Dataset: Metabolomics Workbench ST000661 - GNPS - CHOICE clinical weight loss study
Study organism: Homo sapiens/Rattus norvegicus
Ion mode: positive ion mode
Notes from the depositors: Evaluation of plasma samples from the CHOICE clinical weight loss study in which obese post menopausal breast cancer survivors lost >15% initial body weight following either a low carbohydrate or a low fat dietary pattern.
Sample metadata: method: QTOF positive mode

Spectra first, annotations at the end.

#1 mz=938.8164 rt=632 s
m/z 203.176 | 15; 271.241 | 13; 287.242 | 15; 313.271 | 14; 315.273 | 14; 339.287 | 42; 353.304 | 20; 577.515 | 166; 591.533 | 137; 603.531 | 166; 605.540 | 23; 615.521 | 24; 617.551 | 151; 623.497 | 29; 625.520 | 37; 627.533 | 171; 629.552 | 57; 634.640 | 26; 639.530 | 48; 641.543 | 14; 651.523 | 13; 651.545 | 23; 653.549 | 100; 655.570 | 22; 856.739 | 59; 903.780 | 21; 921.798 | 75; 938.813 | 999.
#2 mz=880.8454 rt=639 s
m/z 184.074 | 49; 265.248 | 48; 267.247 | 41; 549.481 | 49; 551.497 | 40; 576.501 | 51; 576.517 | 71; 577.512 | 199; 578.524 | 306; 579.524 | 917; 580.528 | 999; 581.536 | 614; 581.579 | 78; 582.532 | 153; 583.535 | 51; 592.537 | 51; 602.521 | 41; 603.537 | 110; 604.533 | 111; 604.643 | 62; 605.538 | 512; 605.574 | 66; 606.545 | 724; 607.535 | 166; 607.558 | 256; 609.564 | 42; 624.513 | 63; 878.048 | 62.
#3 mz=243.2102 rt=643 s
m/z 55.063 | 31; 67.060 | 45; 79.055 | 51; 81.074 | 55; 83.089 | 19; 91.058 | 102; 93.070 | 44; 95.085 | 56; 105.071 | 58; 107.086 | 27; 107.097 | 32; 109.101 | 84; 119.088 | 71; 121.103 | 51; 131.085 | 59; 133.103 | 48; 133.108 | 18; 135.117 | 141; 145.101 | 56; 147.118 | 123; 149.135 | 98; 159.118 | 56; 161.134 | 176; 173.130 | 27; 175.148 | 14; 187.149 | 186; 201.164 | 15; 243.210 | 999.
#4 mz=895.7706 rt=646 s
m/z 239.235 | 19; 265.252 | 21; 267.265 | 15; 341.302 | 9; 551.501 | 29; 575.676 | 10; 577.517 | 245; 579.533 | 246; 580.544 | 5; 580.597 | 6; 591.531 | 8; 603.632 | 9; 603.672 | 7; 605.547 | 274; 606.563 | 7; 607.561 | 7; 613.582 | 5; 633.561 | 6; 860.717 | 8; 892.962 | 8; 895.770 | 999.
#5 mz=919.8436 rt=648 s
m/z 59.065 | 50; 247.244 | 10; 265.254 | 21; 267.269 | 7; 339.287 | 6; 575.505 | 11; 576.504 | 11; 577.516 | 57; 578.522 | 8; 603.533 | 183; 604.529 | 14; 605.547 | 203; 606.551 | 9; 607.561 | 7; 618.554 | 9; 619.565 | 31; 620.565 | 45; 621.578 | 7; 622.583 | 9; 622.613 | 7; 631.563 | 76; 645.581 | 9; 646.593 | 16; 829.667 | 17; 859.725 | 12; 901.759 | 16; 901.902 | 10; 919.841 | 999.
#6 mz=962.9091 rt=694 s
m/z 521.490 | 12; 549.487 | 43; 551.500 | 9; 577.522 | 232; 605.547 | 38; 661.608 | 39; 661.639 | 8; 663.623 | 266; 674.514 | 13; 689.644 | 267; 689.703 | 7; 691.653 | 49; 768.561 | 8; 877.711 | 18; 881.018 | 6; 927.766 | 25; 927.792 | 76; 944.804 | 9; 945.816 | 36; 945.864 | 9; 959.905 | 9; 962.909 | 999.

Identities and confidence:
1 (938.8164): Level 4: C60H108NO6+.
Peaks:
- 591.533 C38H71O4+
- 605.540 C38H71NO4+•
- 615.521 C39H69NO4+•
- 617.551 C40H73O4+
- 625.520 C41H69O4+
- 629.552 C41H73O4+
- 634.640 C46H82+•
- 651.545 C39H73NO6+•
- 653.549 C43H73O4+
- 655.570 C43H75O4+
- 856.739 C54H98NO6+ (loss of C6H10)
- 903.780 C60H103O5+ (loss of H2O + NH3)
- 921.798 C60H105O6+ (loss of NH3)
- 938.813 precursor
2 (880.8454): Unknown.
3 (243.2102): Ion formula C18H27+; adduct and structure open.
Peaks:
- 79.055 C6H7+ (loss of C12H20)
- 93.070 C7H9+ (loss of C11H18)
- 95.085 C7H11+ (loss of C11H16)
- 105.071 C8H9+ (loss of C10H18)
- 107.086 C8H11+ (loss of C10H16)
- 109.101 C8H13+ (loss of C10H14)
- 131.085 C10H11+ (loss of C8H16)
- 135.117 C10H15+ (loss of C8H12)
- 145.101 C11H13+ (loss of C7H14)
- 147.118 C11H15+ (loss of C7H12)
- 159.118 C12H15+ (loss of C6H12)
- 161.134 C12H17+ (loss of C6H10)
- 187.149 C14H19+ (loss of C4H8)
- 201.164 C15H21+ (loss of C3H6)
- 243.210 precursor
4 (895.7706): Likely formula C56H104O6 ([M+Na]+, ion C56H104NaO6+). Class: Glycerolipids.
Peaks:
- 551.501 C33H68NaO4+
- 577.517 C35H70NaO4+
- 579.533 C35H72NaO4+
- 605.547 C37H74NaO4+
- 895.770 precursor
5 (919.8436): Ion formula C57H111N2O6+; adduct and structure open. Another ion of the same compound would help confirm this.
Peaks:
- 247.244 C18H31+
- 265.254 C18H33O+
- 575.505 C37H67O4+
- 576.504 C36H66NO4+
- 577.516 C32H69N2O6+
- 603.533 C34H71N2O6+
- 604.529 C38H70NO4+
- 605.547 C34H73N2O6+
- 620.565 C39H74NO4+
- 631.563 C36H75N2O6+
- 919.841 precursor
6 (962.9091): [M+NH4]+ of C61H116O6. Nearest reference: TG 58:1; the fit is partial. Class: triacylglycerol.
Peaks:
- 577.522 C37H69O4+
- 689.644 C45H85O4+
- 962.909 precursor
